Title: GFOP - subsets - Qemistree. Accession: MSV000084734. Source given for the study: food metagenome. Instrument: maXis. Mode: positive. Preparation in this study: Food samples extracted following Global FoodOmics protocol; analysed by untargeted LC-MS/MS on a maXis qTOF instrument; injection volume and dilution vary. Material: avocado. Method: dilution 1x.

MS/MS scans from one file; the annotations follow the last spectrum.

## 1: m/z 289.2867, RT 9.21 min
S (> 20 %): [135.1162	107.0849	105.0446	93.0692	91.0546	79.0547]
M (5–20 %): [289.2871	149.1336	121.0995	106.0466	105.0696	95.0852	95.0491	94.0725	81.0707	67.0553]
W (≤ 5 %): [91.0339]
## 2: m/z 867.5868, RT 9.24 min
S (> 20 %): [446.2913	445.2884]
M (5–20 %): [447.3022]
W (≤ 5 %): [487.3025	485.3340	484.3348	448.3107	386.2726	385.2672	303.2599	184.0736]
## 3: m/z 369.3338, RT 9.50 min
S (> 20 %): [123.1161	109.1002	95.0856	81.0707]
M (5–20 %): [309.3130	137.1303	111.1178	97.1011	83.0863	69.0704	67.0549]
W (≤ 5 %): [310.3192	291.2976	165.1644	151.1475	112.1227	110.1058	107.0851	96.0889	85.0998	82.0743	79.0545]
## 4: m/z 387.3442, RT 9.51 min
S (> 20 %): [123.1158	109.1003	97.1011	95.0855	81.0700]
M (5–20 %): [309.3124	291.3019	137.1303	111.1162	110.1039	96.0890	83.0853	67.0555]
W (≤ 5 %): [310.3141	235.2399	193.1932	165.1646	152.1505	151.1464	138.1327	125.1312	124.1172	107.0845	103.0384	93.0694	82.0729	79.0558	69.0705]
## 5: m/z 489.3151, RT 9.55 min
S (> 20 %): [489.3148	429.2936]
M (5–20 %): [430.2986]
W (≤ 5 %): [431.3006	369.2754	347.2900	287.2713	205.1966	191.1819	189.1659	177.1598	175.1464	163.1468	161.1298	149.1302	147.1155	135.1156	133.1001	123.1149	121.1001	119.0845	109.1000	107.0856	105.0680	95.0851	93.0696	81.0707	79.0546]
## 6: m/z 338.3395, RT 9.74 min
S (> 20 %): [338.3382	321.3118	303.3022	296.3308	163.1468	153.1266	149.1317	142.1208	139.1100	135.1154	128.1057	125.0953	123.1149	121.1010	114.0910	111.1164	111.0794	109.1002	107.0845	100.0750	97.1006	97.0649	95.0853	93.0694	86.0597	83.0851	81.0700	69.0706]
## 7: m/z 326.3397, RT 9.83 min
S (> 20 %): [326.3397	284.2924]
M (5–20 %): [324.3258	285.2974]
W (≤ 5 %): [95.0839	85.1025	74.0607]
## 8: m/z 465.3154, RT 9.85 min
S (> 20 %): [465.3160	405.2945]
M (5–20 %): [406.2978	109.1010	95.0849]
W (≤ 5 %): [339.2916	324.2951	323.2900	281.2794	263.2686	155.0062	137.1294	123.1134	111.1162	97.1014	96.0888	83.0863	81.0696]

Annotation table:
1 (289.2867): Ion formula C21H37+; adduct and structure open.
Peaks:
67.0553 C5H7+
79.0547 C6H7+
81.0707 C6H9+
91.0546 C7H7+
93.0692 C7H9+
95.0852 C7H11+
105.0696 C8H9+
107.0849 C8H11+
121.0995 C9H13+
135.1162 C10H15+
149.1336 C11H17+
289.2871 C21H37+ (precursor)
2 (867.5868): Ion formula C50H84NaO10+; adduct and structure open.
3 (369.3338): Ion C23H45O3+, likely [M+H]+ of C23H44O3; structure open.
Peaks:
67.0549 C5H7+
69.0704 C5H9+
79.0545 C6H7+
81.0707 C6H9+
83.0863 C6H11+
95.0856 C7H11+
97.1011 C7H13+
109.1002 C8H13+
111.1178 C8H15+
123.1161 C9H15+
151.1475 C11H19+
309.3130 C21H41O+ loss of C2H4O2
4 (387.3442): Ion C23H47O4+, likely [M+H]+ of C23H46O4; structure open. Class: Fatty Acyls.
Possible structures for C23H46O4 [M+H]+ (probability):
CCCCCCCCCCCCCCCCCC(O)CC(O)COC(C)=O (in silico): 11%
other: 89%
Peaks:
67.0555 C5H7+
69.0705 C5H9+
79.0558 C6H7+
81.0700 C6H9+
83.0853 C6H11+
95.0855 C7H11+
97.1011 C7H13+
109.1003 C8H13+
111.1162 C8H15+
123.1158 C9H15+
291.3019 C21H39+ loss of C2H8O4
309.3124 C21H41O+ loss of C2H6O3
5 (489.3151): Ion C27H46NaO6+, likely [M+Na]+ of C27H46O6; structure open. This ion alone may not settle the call.
Peaks:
79.0546 C6H7+
93.0696 C7H9+
95.0851 C7H11+
107.0856 C8H11+
347.2900 C21H40NaO2+
429.2936 C25H42NaO4+ loss of C2H4O2
489.3148 C27H46NaO6+ (precursor)
6 (338.3395): Tentative composition C22H44NO+.
Peaks:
69.0706 C5H9+
81.0700 C6H9+
83.0851 C6H11+
86.0597 C4H8NO+
93.0694 C7H9+
95.0853 C7H11+
97.0649 C6H9O+
97.1006 C7H13+
100.0750 C5H10NO+
107.0845 C8H11+
109.1002 C8H13+
111.0794 C7H11O+
111.1164 C8H15+
114.0910 C6H12NO+
121.1010 C9H13+
123.1149 C9H15+
125.0953 C8H13O+
128.1057 C7H14NO+
135.1154 C10H15+
139.1100 C9H15O+
142.1208 C8H16NO+
149.1317 C11H17+
153.1266 C10H17O+
163.1468 C12H19+
296.3308 C20H42N+ loss of C2H2O
303.3022 C22H39+ loss of H2O + NH3
321.3118 C22H41O+ loss of NH3
338.3382 C22H44NO+ (precursor)
7 (326.3397): Ion C21H44NO+, likely [M+H]+ of C21H43NO; structure open.
Possible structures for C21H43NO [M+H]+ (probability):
N-propan-2-yloctadecanamide, CCCCCCCCCCCCCCCCCC(=O)NC(C)C: 33%
16-methyl-N-propan-2-ylheptadecanamide, CC(C)CCCCCCCCCCCCCCC(=O)NC(C)C: 3%
other: 64%
Peaks:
74.0607 C3H8NO+
85.1025 C6H13+
95.0839 C7H11+
284.2924 C18H38NO+ loss of C3H6
326.3397 C21H44NO+ (precursor)
8 (465.3154): Ion C25H46NaO6+, likely [M+Na]+ of C25H46O6; structure open.
Peaks:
81.0696 C6H9+
83.0863 C6H11+
109.1010 C8H13+
111.1162 C8H15+
323.2900 C19H40NaO2+
339.2916 C21H39O3+
405.2945 C23H42NaO4+ loss of C2H4O2
465.3160 C25H46NaO6+ (precursor)
